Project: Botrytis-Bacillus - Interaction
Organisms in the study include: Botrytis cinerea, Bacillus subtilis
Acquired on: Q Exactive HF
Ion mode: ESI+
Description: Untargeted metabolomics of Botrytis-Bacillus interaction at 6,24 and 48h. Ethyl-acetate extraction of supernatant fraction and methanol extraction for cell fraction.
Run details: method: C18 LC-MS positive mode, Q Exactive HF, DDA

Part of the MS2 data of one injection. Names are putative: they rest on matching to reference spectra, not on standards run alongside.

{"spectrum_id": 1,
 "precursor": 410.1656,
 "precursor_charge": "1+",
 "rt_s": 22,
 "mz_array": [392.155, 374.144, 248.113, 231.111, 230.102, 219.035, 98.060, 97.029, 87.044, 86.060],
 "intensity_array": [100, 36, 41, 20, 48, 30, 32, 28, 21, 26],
 "ann": ["C16H26NO10+ (loss of H2O)", "", "C10H18NO6+", "", "C10H16NO5+", "C4H11O10+", "C5H8NO+", "C5H5O2+", "C4H7O2+", "C4H8NO+"]}
Assignment: The ion is C16H28NO11+.

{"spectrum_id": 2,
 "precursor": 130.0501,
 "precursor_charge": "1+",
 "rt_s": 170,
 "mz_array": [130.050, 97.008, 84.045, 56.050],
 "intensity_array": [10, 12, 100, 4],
 "ann": ["precursor", "", "C4H6NO+ (loss of CH2O2)", ""]}
Assignment: The ion is C5H8NO3+.
Ranked candidates for C5H7NO3 [M+H]+: Pyroglutamic acid, O=C1CCC(C(=O)O)N1 0.27; 5-hydroxy-2,3-dihydro-1H-pyrrole-2-carboxylic acid, O=C(O)C1CC=C(O)N1 0.05; something else 0.68

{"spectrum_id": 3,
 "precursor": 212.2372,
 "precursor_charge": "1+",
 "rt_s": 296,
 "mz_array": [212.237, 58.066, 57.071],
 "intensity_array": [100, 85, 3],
 "ann": ["precursor", "C3H8N+", ""]}
Assignment: The ion is C14H30N+.

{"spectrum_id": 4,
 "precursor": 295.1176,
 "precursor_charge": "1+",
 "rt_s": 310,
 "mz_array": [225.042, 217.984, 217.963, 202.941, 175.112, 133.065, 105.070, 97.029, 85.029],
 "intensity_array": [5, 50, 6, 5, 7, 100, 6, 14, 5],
 "ann": ["", "", "", "", "C12H15O+", "C9H9O+", "C8H9+", "C5H5O2+", "C4H5O2+"]}
Assignment: The ion is C15H19O6+.

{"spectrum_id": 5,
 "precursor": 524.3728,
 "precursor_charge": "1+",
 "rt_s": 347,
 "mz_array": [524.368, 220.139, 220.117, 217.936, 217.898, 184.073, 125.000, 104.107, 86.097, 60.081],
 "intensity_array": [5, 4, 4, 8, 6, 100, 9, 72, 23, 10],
 "ann": ["precursor", "", "", "", "", "C5H15NO4P+", "C2H6O4P+", "C5H14NO+", "C5H12N+", "C3H10N+"]}
Assignment: C26H55NO7P, seen as [M]+: LPC 18:0.

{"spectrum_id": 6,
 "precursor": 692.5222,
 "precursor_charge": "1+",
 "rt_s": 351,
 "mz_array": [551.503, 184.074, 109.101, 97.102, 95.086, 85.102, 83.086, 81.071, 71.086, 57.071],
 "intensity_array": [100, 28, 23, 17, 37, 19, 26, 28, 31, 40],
 "ann": ["C35H67O4+", "C5H15NO4P+", "C8H13+", "C7H13+", "C7H11+", "C6H13+", "C6H11+", "C6H9+", "C5H11+", "C4H9+"]}
Assignment: The ion is C37H75NO8P+.

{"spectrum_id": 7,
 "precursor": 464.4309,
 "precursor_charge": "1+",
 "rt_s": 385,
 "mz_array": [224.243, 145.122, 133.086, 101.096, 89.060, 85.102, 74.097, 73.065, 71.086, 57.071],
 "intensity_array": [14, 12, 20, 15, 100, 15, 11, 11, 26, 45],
 "ann": ["", "C8H17O2+", "", "C6H13O+", "", "C6H13+", "", "C4H9O+", "C5H11+", "C4H9+"]}
Assignment: C26H58NO5+; most likely C26H54O5 as [M+NH4]+. No structure assigned. Likely class: Organooxygen compounds.
Ranked candidates for C26H54O5 [M+NH4]+: CCCCCCCCCCCCCCOCCOCCOCCOCCOCCCC (in silico) 0.20; something else 0.80

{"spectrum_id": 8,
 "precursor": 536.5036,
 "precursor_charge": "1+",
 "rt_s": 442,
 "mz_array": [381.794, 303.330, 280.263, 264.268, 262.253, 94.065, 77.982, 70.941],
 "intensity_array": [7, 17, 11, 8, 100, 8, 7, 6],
 "ann": ["", "", "", "", "C18H32N+", "C6H8N+", "", ""]}
Assignment: C34H66NO3+; most likely C34H65NO3 as [M+H]+. No structure assigned.

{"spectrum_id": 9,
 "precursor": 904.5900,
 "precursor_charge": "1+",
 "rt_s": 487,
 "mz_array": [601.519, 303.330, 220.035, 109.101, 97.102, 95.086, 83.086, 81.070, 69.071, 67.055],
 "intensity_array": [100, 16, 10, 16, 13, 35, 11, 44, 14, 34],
 "ann": ["C39H69O4+", "", "", "C8H13+", "C7H13+", "C7H11+", "C6H11+", "C6H9+", "C5H9+", "C5H7+"]}
Assignment: The ion is C47H87NO13P+.

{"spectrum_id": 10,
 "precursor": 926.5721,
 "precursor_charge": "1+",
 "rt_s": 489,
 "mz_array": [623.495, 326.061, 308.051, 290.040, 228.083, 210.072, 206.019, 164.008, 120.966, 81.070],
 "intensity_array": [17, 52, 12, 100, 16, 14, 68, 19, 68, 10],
 "ann": ["", "", "", "C8H14NNaO7P+", "", "", "C4H10NNaO5P+", "C2H8NNaO4P+", "", "C6H9+"]}
Assignment: C47H86NNaO13P+; most likely C47H86NO13P as [M+Na]+. No structure assigned. Likely class: Glycerophospholipids.
